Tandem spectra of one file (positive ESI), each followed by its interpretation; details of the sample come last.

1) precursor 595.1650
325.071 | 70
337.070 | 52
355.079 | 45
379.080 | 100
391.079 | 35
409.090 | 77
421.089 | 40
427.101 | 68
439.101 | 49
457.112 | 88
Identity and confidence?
[M+H]+ of Vicenin 2 (C27H30O15); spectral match. O=c1cc(-c2ccc(O)cc2)oc2c(C3OC(CO)C(O)C(O)C3O)c(O)c(C3OC(CO)C(O)C(O)C3O)c(O)c12. RT = 3.3 min.
Peak formulas, by exact mass: 325.071 C18H13O6+ | 337.070 C19H13O6+ | 427.101 C22H19O9+ | 457.112 C23H21O10+

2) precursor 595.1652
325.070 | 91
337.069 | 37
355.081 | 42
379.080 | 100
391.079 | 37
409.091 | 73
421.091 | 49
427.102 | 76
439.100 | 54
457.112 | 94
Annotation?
[M+H]+, C27H30O15, O=c1cc(-c2ccc(O)cc2)oc2c(C3OC(CO)C(O)C(O)C3O)c(O)c(C3OC(CO)C(O)C(O)C3O)c(O)c12, Vicenin 2 [level 2]. RT = 3.3 min.
Peak formulas, by exact mass: 325.070 C18H13O6+ | 355.081 C19H15O7+ | 427.102 C22H19O9+ | 457.112 C23H21O10+

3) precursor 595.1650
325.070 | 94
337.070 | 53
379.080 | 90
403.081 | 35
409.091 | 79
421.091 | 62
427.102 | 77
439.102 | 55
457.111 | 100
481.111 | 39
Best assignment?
Putatively Vicenin 2 (C27H30O15, [M+H]+): c1(C2OC(CO)C(O)C(O)C2O)c(O)c(C2OC(CO)C(O)C(O)C2O)c2oc(-c3ccc(O)cc3)cc(=O)c2c1O Stereochemistry is not determined. RT = 3.3 min.
Peak formulas, by exact mass: 325.070 C18H13O6+ | 337.070 C19H13O6+ | 427.102 C22H19O9+ | 457.111 C23H21O10+ | 481.111 C25H21O10+

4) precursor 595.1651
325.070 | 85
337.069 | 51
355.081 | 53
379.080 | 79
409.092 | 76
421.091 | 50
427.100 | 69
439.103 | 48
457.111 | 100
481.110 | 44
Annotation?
Putatively Vicenin 2 (C27H30O15, [M+H]+): O=c1cc(-c2ccc(O)cc2)oc2c(C3OC(CO)C(O)C(O)C3O)c(O)c(C3OC(CO)C(O)C(O)C3O)c(O)c12. RT = 3.3 min.
Peak formulas, by exact mass: 325.070 C18H13O6+ | 355.081 C19H15O7+ | 457.111 C23H21O10+

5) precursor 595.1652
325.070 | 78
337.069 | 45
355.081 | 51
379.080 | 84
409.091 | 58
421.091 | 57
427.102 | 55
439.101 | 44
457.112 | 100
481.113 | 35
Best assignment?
Vicenin 2, C27H30O15, [M+H]+, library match (level 2). SMILES O=c1cc(-c2ccc(O)cc2)oc2c(C3OC(CO)C(O)C(O)C3O)c(O)c(C3OC(CO)C(O)C(O)C3O)c(O)c12. RT = 3.3 min.
Peak formulas, by exact mass: 325.070 C18H13O6+ | 337.069 C19H13O6+ | 355.081 C19H15O7+ | 427.102 C22H19O9+ | 457.112 C23H21O10+ | 481.113 C25H21O10+

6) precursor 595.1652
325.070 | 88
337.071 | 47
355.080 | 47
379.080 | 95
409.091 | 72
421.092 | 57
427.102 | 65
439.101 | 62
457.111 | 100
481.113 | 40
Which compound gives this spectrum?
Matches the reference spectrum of Vicenin 2. Formula C27H30O15, ion [M+H]+, structure O=c1cc(-c2ccc(O)cc2)oc2c(C3OC(CO)C(O)C(O)C3O)c(O)c(C3OC(CO)C(O)C(O)C3O)c(O)c12. RT = 3.4 min.
Peak formulas, by exact mass: 325.070 C18H13O6+ | 337.071 C19H13O6+ | 355.080 C19H15O7+ | 427.102 C22H19O9+ | 457.111 C23H21O10+ | 481.113 C25H21O10+

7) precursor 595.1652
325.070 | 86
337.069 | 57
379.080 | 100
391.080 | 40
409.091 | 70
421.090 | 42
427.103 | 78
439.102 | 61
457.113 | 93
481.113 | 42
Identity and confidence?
[M+H]+ of Vicenin 2 (C27H30O15); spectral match. O=c1cc(-c2ccc(O)cc2)oc2c(C3OC(CO)C(O)C(O)C3O)c(O)c(C3OC(CO)C(O)C(O)C3O)c(O)c12 Stereochemistry is not determined. RT = 3.4 min.
Peak formulas, by exact mass: 325.070 C18H13O6+ | 337.069 C19H13O6+ | 427.103 C22H19O9+ | 457.113 C23H21O10+ | 481.113 C25H21O10+

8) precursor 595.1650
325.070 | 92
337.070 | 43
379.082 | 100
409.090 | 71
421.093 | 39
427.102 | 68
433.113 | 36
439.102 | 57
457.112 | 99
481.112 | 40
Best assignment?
Level 2: Vicenin 2 | C27H30O15 | [M+H]+ | O=c1cc(-c2ccc(O)cc2)oc2c(C3OC(CO)C(O)C(O)C3O)c(O)c(C3OC(CO)C(O)C(O)C3O)c(O)c12. RT = 3.4 min.
Peak formulas, by exact mass: 325.070 C18H13O6+ | 337.070 C19H13O6+ | 427.102 C22H19O9+ | 457.112 C23H21O10+ | 481.112 C25H21O10+

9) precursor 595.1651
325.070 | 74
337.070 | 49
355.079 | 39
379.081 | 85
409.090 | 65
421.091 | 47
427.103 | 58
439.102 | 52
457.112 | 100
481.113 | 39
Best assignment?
C27H30O15, seen as [M+H]+. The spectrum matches Vicenin 2, O=c1cc(-c2ccc(O)cc2)oc2c(C3OC(CO)C(O)C(O)C3O)c(O)c(C3OC(CO)C(O)C(O)C3O)c(O)c12 (MSI level 2). RT = 3.4 min.
Peak formulas, by exact mass: 325.070 C18H13O6+ | 337.070 C19H13O6+ | 427.103 C22H19O9+ | 457.112 C23H21O10+ | 481.113 C25H21O10+

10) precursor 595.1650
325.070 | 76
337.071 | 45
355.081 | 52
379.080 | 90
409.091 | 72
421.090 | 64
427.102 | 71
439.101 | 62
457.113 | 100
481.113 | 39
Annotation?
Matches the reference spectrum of Vicenin 2. Formula C27H30O15, ion [M+H]+, structure O=c1cc(-c2ccc(O)cc2)oc2c(C3OC(CO)C(O)C(O)C3O)c(O)c(C3OC(CO)C(O)C(O)C3O)c(O)c12. RT = 3.4 min.
Peak formulas, by exact mass: 325.070 C18H13O6+ | 337.071 C19H13O6+ | 355.081 C19H15O7+ | 427.102 C22H19O9+ | 457.113 C23H21O10+ | 481.113 C25H21O10+

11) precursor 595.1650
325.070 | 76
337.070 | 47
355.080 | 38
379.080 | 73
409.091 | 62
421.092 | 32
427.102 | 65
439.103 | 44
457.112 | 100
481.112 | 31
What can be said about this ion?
Neutral formula C27H30O15 ([M+H]+); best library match Vicenin 2, SMILES O=c1cc(-c2ccc(O)cc2)oc2c(C3OC(CO)C(O)C(O)C3O)c(O)c(C3OC(CO)C(O)C(O)C3O)c(O)c12. RT = 3.4 min.
Peak formulas, by exact mass: 325.070 C18H13O6+ | 337.070 C19H13O6+ | 355.080 C19H15O7+ | 427.102 C22H19O9+ | 457.112 C23H21O10+ | 481.112 C25H21O10+

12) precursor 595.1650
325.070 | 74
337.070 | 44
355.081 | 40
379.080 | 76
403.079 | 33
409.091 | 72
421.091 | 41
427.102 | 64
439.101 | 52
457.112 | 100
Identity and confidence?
[M+H]+, C27H30O15, O=c1cc(-c2ccc(O)cc2)oc2c(C3OC(CO)C(O)C(O)C3O)c(O)c(C3OC(CO)C(O)C(O)C3O)c(O)c12, Vicenin 2 [level 2]. RT = 3.4 min.
Peak formulas, by exact mass: 325.070 C18H13O6+ | 337.070 C19H13O6+ | 355.081 C19H15O7+ | 427.102 C22H19O9+ | 457.112 C23H21O10+

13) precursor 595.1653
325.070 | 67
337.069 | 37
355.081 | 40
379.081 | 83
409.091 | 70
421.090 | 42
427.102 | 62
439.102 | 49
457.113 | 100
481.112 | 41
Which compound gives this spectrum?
Neutral formula C27H30O15 ([M+H]+); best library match Vicenin 2, SMILES O=c1cc(-c2ccc(O)cc2)oc2c(C3OC(CO)C(O)C(O)C3O)c(O)c(C3OC(CO)C(O)C(O)C3O)c(O)c12. RT = 3.4 min.
Peak formulas, by exact mass: 325.070 C18H13O6+ | 355.081 C19H15O7+ | 427.102 C22H19O9+ | 457.113 C23H21O10+ | 481.112 C25H21O10+

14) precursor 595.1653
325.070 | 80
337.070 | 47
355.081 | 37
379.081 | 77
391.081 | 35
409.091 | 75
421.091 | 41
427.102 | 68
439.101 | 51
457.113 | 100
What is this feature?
Vicenin 2, C27H30O15, [M+H]+, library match (level 2). SMILES c1(C2OC(CO)C(O)C(O)C2O)c(O)c(C2OC(CO)C(O)C(O)C2O)c2oc(-c3ccc(O)cc3)cc(=O)c2c1O. RT = 3.4 min.
Peak formulas, by exact mass: 325.070 C18H13O6+ | 337.070 C19H13O6+ | 355.081 C19H15O7+ | 427.102 C22H19O9+ | 457.113 C23H21O10+

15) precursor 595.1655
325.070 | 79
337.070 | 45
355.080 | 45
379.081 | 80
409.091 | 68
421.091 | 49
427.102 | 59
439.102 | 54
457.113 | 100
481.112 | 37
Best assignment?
Neutral formula C27H30O15 ([M+H]+); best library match Vicenin 2, SMILES OC1C(CO)OC(c2c(O)c(C3OC(CO)C(O)C(O)C3O)c3oc(-c4ccc(O)cc4)cc(=O)c3c2O)C(O)C1O. RT = 3.4 min.
Peak formulas, by exact mass: 325.070 C18H13O6+ | 337.070 C19H13O6+ | 355.080 C19H15O7+ | 427.102 C22H19O9+ | 457.113 C23H21O10+ | 481.112 C25H21O10+

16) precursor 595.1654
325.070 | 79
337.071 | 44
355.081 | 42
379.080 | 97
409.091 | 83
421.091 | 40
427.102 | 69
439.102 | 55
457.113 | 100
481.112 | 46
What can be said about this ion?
[M+H]+, C27H30O15, O=c1cc(-c2ccc(O)cc2)oc2c(C3OC(CO)C(O)C(O)C3O)c(O)c(C3OC(CO)C(O)C(O)C3O)c(O)c12, Vicenin 2 [level 2]. RT = 3.5 min.
Peak formulas, by exact mass: 325.070 C18H13O6+ | 337.071 C19H13O6+ | 355.081 C19H15O7+ | 427.102 C22H19O9+ | 457.113 C23H21O10+ | 481.112 C25H21O10+

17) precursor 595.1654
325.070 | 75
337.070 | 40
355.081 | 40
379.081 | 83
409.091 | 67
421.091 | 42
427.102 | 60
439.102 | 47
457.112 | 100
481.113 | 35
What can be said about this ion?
Neutral formula C27H30O15 ([M+H]+); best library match Vicenin 2, SMILES O=c1cc(-c2ccc(O)cc2)oc2c(C3OC(CO)C(O)C(O)C3O)c(O)c(C3OC(CO)C(O)C(O)C3O)c(O)c12. No standard was run, so an isomer is possible. RT = 3.5 min.
Peak formulas, by exact mass: 325.070 C18H13O6+ | 337.070 C19H13O6+ | 355.081 C19H15O7+ | 427.102 C22H19O9+ | 457.112 C23H21O10+ | 481.113 C25H21O10+

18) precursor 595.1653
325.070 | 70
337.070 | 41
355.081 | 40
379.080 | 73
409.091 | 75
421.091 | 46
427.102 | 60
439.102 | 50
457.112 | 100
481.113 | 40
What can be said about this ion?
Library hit: Vicenin 2; C27H30O15; [M+H]+; C1(O)C(c2c(O)c(C3OC(CO)C(O)C(O)C3O)c(O)c3c(=O)cc(-c4ccc(O)cc4)oc23)OC(CO)C(O)C1O. RT = 3.5 min.
Peak formulas, by exact mass: 325.070 C18H13O6+ | 337.070 C19H13O6+ | 355.081 C19H15O7+ | 427.102 C22H19O9+ | 457.112 C23H21O10+ | 481.113 C25H21O10+

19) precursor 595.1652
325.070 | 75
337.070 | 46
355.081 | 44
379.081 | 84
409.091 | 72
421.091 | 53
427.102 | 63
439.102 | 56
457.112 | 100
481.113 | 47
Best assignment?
[M+H]+ of Vicenin 2 (C27H30O15); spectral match. O=c1cc(-c2ccc(O)cc2)oc2c(C3OC(CO)C(O)C(O)C3O)c(O)c(C3OC(CO)C(O)C(O)C3O)c(O)c12. RT = 3.5 min.
Peak formulas, by exact mass: 325.070 C18H13O6+ | 337.070 C19H13O6+ | 355.081 C19H15O7+ | 427.102 C22H19O9+ | 457.112 C23H21O10+ | 481.113 C25H21O10+

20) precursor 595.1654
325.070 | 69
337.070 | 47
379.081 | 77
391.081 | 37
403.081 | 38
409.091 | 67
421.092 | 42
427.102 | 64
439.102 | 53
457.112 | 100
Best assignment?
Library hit: Vicenin 2; C27H30O15; [M+H]+; O1C(CO)C(O)C(O)C(O)C1c1c(O)c(C2OC(CO)C(O)C(O)C2O)c(O)c2c(=O)cc(-c3ccc(O)cc3)oc12. RT = 3.5 min.
Peak formulas, by exact mass: 325.070 C18H13O6+ | 337.070 C19H13O6+ | 427.102 C22H19O9+ | 457.112 C23H21O10+

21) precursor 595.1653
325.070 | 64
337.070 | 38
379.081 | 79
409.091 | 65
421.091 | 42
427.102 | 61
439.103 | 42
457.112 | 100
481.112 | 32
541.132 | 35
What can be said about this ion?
Vicenin 2, C27H30O15, [M+H]+, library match (level 2). SMILES O=c1cc(-c2ccc(O)cc2)oc2c(C3OC(CO)C(O)C(O)C3O)c(O)c(C3OC(CO)C(O)C(O)C3O)c(O)c12. RT = 3.5 min.
Peak formulas, by exact mass: 325.070 C18H13O6+ | 337.070 C19H13O6+ | 427.102 C22H19O9+ | 457.112 C23H21O10+ | 481.112 C25H21O10+ | 541.132 C27H25O12+ loss of 3 H2O

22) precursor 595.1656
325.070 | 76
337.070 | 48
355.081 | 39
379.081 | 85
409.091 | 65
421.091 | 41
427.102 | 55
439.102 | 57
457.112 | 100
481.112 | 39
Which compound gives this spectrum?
Vicenin 2, C27H30O15, [M+H]+, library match (level 2). SMILES O=c1cc(-c2ccc(O)cc2)oc2c(C3OC(CO)C(O)C(O)C3O)c(O)c(C3OC(CO)C(O)C(O)C3O)c(O)c12. RT = 3.5 min.
Peak formulas, by exact mass: 325.070 C18H13O6+ | 337.070 C19H13O6+ | 355.081 C19H15O7+ | 427.102 C22H19O9+ | 457.112 C23H21O10+ | 481.112 C25H21O10+

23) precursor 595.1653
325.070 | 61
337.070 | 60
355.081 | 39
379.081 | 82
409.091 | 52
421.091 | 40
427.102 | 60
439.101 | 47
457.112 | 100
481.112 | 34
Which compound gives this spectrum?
C27H30O15, seen as [M+H]+. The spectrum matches Vicenin 2, O=c1cc(-c2ccc(O)cc2)oc2c(C3OC(CO)C(O)C(O)C3O)c(O)c(C3OC(CO)C(O)C(O)C3O)c(O)c12 (MSI level 2). RT = 3.5 min.
Peak formulas, by exact mass: 325.070 C18H13O6+ | 337.070 C19H13O6+ | 355.081 C19H15O7+ | 427.102 C22H19O9+ | 457.112 C23H21O10+ | 481.112 C25H21O10+

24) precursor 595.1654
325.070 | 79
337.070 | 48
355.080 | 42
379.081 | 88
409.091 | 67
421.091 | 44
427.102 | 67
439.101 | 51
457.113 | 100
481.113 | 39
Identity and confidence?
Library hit: Vicenin 2; C27H30O15; [M+H]+; O=c1cc(-c2ccc(O)cc2)oc2c(C3OC(CO)C(O)C(O)C3O)c(O)c(C3OC(CO)C(O)C(O)C3O)c(O)c12. RT = 3.5 min.
Peak formulas, by exact mass: 325.070 C18H13O6+ | 337.070 C19H13O6+ | 355.080 C19H15O7+ | 427.102 C22H19O9+ | 457.113 C23H21O10+ | 481.113 C25H21O10+

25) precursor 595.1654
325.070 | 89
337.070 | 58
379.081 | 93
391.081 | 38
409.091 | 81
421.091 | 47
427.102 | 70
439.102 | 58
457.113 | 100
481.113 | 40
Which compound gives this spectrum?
[M+H]+ of Vicenin 2 (C27H30O15); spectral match. O=c1cc(-c2ccc(O)cc2)oc2c(C3OC(CO)C(O)C(O)C3O)c(O)c(C3OC(CO)C(O)C(O)C3O)c(O)c12 A positional isomer or stereoisomer could give the same spectrum. RT = 3.6 min.
Peak formulas, by exact mass: 325.070 C18H13O6+ | 337.070 C19H13O6+ | 427.102 C22H19O9+ | 457.113 C23H21O10+ | 481.113 C25H21O10+

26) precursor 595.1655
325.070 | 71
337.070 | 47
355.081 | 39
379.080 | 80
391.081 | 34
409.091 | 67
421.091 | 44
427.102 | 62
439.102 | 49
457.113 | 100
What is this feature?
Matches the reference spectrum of Vicenin 2. Formula C27H30O15, ion [M+H]+, structure O=c1cc(-c2ccc(O)cc2)oc2c(C3OC(CO)C(O)C(O)C3O)c(O)c(C3OC(CO)C(O)C(O)C3O)c(O)c12. RT = 3.6 min.
Peak formulas, by exact mass: 325.070 C18H13O6+ | 337.070 C19H13O6+ | 355.081 C19H15O7+ | 427.102 C22H19O9+ | 457.113 C23H21O10+

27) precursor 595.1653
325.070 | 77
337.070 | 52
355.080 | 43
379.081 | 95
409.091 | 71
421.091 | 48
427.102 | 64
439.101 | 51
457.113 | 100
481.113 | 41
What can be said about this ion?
Level 2: Vicenin 2 | C27H30O15 | [M+H]+ | O=c1cc(-c2ccc(O)cc2)oc2c(C3OC(CO)C(O)C(O)C3O)c(O)c(C3OC(CO)C(O)C(O)C3O)c(O)c12. RT = 3.6 min.
Peak formulas, by exact mass: 325.070 C18H13O6+ | 337.070 C19H13O6+ | 355.080 C19H15O7+ | 427.102 C22H19O9+ | 457.113 C23H21O10+ | 481.113 C25H21O10+

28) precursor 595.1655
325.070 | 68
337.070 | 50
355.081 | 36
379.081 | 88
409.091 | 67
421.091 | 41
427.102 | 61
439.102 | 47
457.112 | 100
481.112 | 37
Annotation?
[M+H]+, C27H30O15, OCC1OC(c2c(O)c(C3OC(CO)C(O)C(O)C3O)c(O)c3c(=O)cc(-c4ccc(O)cc4)oc23)C(O)C(O)C1O, Vicenin 2 [level 2]. RT = 3.6 min.
Peak formulas, by exact mass: 325.070 C18H13O6+ | 337.070 C19H13O6+ | 355.081 C19H15O7+ | 427.102 C22H19O9+ | 457.112 C23H21O10+ | 481.112 C25H21O10+

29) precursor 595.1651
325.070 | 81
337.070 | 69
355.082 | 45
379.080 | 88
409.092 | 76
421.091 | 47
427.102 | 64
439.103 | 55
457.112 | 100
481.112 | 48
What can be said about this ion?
Neutral formula C27H30O15 ([M+H]+); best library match Vicenin 2, SMILES O=c1cc(-c2ccc(O)cc2)oc2c(C3OC(CO)C(O)C(O)C3O)c(O)c(C3OC(CO)C(O)C(O)C3O)c(O)c12. RT = 3.6 min.
Peak formulas, by exact mass: 325.070 C18H13O6+ | 337.070 C19H13O6+ | 355.082 C19H15O7+ | 427.102 C22H19O9+ | 457.112 C23H21O10+ | 481.112 C25H21O10+

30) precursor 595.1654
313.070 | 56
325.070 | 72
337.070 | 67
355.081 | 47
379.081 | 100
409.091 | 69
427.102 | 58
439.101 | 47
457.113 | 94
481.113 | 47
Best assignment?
[M+H]+, C27H30O15, C1(CO)OC(c2c(O)c(C3OC(CO)C(O)C(O)C3O)c(O)c3c(=O)cc(-c4ccc(O)cc4)oc23)C(O)C(O)C1O, Vicenin 2 [level 2] Regioisomers cannot be ruled out by MS2. RT = 3.6 min.
Peak formulas, by exact mass: 313.070 C17H13O6+ | 325.070 C18H13O6+ | 337.070 C19H13O6+ | 355.081 C19H15O7+ | 427.102 C22H19O9+ | 457.113 C23H21O10+ | 481.113 C25H21O10+

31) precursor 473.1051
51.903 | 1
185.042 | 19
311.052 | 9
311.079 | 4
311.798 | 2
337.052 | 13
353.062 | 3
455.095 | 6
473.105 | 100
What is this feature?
Likely formula C21H22O11 ([M+Na]+, ion C21H22NaO11+). RT = 3.7 min.
Peak formulas, by exact mass: 185.042 C6H10NaO5+ | 311.052 C15H12NaO6+ | 337.052 C13H14NaO9+ | 353.062 C17H14NaO7+ | 455.095 C21H20NaO10+ loss of H2O | 473.105 precursor

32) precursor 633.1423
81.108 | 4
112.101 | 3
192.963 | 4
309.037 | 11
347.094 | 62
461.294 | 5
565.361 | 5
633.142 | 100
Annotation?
The ion is C27H30NaO16+. RT = 3.7 min.
Structure candidates for C27H30O16 [M+Na]+, most likely first: O=c1cc(-c2ccc(O)cc2)oc2c(OC3OC(CO)C(O)C(O)C3OC3OC(CO)C(O)C(O)C3O)c(O)cc(O)c12 (11%) | CC1OC(Oc2c(-c3ccc(O)cc3)oc3cc(O)cc(O)c3c2=O)(OC2OC(CO)C(O)C(O)C2O)C(O)C(O)C1O (7%) | O=c1cc(-c2ccc(O)cc2)oc2cc(O)c(OC3OC(COC4OC(CO)C(O)C(O)C4O)C(O)C(O)C3O)c(O)c12 (4%) | O=c1c(-c2ccc(O)cc2O)coc2cc(OC3OC(COC4OC(CO)C(O)C(O)C4O)C(O)C(O)C3O)cc(O)c12 (4%) | O=c1c(-c2cccc(OC3OC(COC4OC(CO)C(O)C(O)C4O)C(O)C(O)C3O)c2)coc2cc(O)c(O)c(O)c12 (3%) | none of these (71%)
Peak formulas, by exact mass: 309.037 C15H10NaO6+ | 347.094 C12H20NaO10+ | 633.142 precursor

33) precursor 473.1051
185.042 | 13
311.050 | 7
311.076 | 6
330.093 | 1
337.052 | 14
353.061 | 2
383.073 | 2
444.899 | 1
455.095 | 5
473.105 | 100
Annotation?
Likely formula C21H22O11 ([M+Na]+, ion C21H22NaO11+). RT = 3.7 min.
Peak formulas, by exact mass: 185.042 C6H10NaO5+ | 311.076 C14H15O8+ | 337.052 C13H14NaO9+ | 383.073 C18H16NaO8+ loss of C3H6O3 | 455.095 C21H20NaO10+ loss of H2O | 473.105 precursor

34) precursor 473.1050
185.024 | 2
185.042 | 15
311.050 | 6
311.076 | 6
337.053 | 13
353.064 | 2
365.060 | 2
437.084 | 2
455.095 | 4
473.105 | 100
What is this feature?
Likely formula C21H22O11 ([M+Na]+, ion C21H22NaO11+). RT = 3.7 min.
Peak formulas, by exact mass: 185.042 C6H10NaO5+ | 311.076 C14H15O8+ | 337.053 C13H14NaO9+ | 353.064 C17H14NaO7+ | 455.095 C21H20NaO10+ loss of H2O | 473.105 precursor

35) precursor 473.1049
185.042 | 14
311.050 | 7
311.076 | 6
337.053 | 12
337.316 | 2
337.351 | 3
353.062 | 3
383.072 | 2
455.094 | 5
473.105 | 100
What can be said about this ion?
Likely formula C21H22O11 ([M+Na]+, ion C21H22NaO11+). RT = 3.7 min.
Peak formulas, by exact mass: 185.042 C6H10NaO5+ | 311.076 C14H15O8+ | 337.053 C13H14NaO9+ | 353.062 C17H14NaO7+ | 455.094 C21H20NaO10+ loss of H2O | 473.105 precursor

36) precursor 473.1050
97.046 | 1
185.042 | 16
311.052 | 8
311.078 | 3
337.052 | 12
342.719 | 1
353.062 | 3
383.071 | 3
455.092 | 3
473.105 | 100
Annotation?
Likely formula C21H22O11 ([M+Na]+, ion C21H22NaO11+). RT = 3.8 min.
Peak formulas, by exact mass: 185.042 C6H10NaO5+ | 311.052 C15H12NaO6+ | 337.052 C13H14NaO9+ | 353.062 C17H14NaO7+ | 473.105 precursor

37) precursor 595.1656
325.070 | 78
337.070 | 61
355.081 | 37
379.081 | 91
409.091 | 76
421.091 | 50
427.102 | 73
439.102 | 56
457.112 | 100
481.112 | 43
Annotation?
Putatively Vicenin 2 (C27H30O15, [M+H]+): O=c1cc(-c2ccc(O)cc2)oc2c(C3OC(CO)C(O)C(O)C3O)c(O)c(C3OC(CO)C(O)C(O)C3O)c(O)c12 Stereochemistry is not determined. RT = 3.8 min.
Peak formulas, by exact mass: 325.070 C18H13O6+ | 337.070 C19H13O6+ | 355.081 C19H15O7+ | 427.102 C22H19O9+ | 457.112 C23H21O10+ | 481.112 C25H21O10+

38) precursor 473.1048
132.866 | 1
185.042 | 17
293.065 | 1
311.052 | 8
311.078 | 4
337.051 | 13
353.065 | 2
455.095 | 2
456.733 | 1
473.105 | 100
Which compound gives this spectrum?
Likely formula C21H22O11 ([M+Na]+, ion C21H22NaO11+). RT = 3.8 min.
Peak formulas, by exact mass: 185.042 C6H10NaO5+ | 293.065 C14H13O7+ | 311.052 C15H12NaO6+ | 353.065 C19H13O7+ | 455.095 C21H20NaO10+ loss of H2O | 473.105 precursor

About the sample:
Organism: Plectranthus bipinnatus
Instrument: Orbitrap Fusion
Material: stem
Setting: botanical garden, adult live plants
Dataset: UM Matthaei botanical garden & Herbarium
